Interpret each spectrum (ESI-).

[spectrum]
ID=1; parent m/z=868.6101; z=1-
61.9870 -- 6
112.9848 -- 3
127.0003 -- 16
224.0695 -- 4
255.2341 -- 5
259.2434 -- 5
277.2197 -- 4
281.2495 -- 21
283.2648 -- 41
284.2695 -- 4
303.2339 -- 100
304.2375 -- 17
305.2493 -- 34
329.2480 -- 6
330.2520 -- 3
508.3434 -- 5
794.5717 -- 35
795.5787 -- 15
Lipid: PC 38:4 (C46H84NO8P, [M+CH3COO]-). It comes off at 809 s. CE 24.
Peaks: m/z 255.2341 C16H31O2-; m/z 259.2434 C19H31-; m/z 281.2495 C18H33O2-; m/z 283.2648 C18H35O2-; m/z 303.2339 C20H31O2-; m/z 305.2493 C20H33O2-; m/z 508.3434 C25H51NO7P-; m/z 794.5717 C45H81NO8P-; m/z 795.5787 C45H82NO8P-•

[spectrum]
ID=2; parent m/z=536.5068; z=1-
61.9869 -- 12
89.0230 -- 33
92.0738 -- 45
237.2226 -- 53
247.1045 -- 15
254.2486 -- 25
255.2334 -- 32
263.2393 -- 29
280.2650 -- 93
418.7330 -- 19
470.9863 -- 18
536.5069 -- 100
The ion is C34H66NO3-. Class: Sphingolipids. Confidence 1.00. It comes off at 809 s. CE 24.
Peaks: m/z 237.2226 C16H29O-; m/z 254.2486 C16H32NO-; m/z 255.2334 C16H31O2-; m/z 263.2393 C18H31O-; m/z 280.2650 C18H34NO-; m/z 536.5069 C34H66NO3- (precursor)

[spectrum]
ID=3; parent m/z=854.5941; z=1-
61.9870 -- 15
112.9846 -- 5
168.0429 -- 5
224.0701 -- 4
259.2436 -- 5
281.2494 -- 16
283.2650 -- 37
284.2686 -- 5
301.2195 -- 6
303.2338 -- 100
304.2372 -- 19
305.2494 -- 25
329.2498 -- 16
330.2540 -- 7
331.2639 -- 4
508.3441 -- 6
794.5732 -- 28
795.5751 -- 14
Fragments are those of a phosphatidylcholine. Mass fits PC 38:4, C46H84NO8P, as [M+HCOO]-. Sum composition; the individual chains are not resolved. It comes off at 810 s. CE 24.
Peaks: m/z 168.0429 C4H11NO4P-; m/z 224.0701 C7H15NO5P-; m/z 259.2436 C19H31-; m/z 281.2494 C18H33O2-; m/z 283.2650 C18H35O2-; m/z 303.2338 C20H31O2-; m/z 305.2494 C20H33O2-; m/z 329.2498 C22H33O2-; m/z 794.5732 C45H81NO8P-

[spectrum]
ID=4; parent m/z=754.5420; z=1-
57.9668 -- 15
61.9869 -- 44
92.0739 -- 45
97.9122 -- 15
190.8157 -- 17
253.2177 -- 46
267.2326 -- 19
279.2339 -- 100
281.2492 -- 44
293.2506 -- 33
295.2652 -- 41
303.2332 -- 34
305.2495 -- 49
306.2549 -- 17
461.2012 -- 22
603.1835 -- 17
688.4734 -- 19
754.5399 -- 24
The ion is C42H77NO8P-. Confidence 0.91. It comes off at 811 s. CE 24.
Peaks: m/z 253.2177 C16H29O2-; m/z 267.2326 C17H31O2-; m/z 279.2339 C18H31O2-; m/z 281.2492 C18H33O2-; m/z 295.2652 C19H35O2-; m/z 303.2332 C20H31O2-; m/z 305.2495 C20H33O2-; m/z 688.4734 C40H67NO6P-; m/z 754.5399 C42H77NO8P- (precursor)

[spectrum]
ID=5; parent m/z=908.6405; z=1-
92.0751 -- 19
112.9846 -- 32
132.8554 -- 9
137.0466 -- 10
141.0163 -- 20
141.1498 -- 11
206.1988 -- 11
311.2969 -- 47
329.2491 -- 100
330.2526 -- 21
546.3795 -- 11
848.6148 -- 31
Fragments are those of a phosphatidylcholine. Mass fits PC 20:0_22:5, C50H90NO8P, as [M+HCOO]-. Chain lengths come from the fragments; sn-positions and double-bond positions are open. It comes off at 812 s. CE 24.
Peaks: m/z 137.0466 C4H9O5-; m/z 311.2969 C20H39O2-; m/z 329.2491 C22H33O2-; m/z 546.3795 C25H57NO9P-

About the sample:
Source: Homo sapiens
MS platform: Thermo Q Exactive Orbitrap
Preparation in this study: Cells extracted with cold methanol (2e6 cells/mL), 30 min at -20C, clarified by centrifugation. Reversed-phase UPLC HSS T3, Q Exactive Orbitrap, top10 DDA, positive and negative modes; LipidSearch.
Strain: THP1
Material: cultured cells
Genotype: IFITM3 overexpression
Sample: chromatography: Reversed phase; ACQUITY UPLC HSS T3 (150 x 2.1mm,1.8um); group: THP1 Oe-IFITM3
Project: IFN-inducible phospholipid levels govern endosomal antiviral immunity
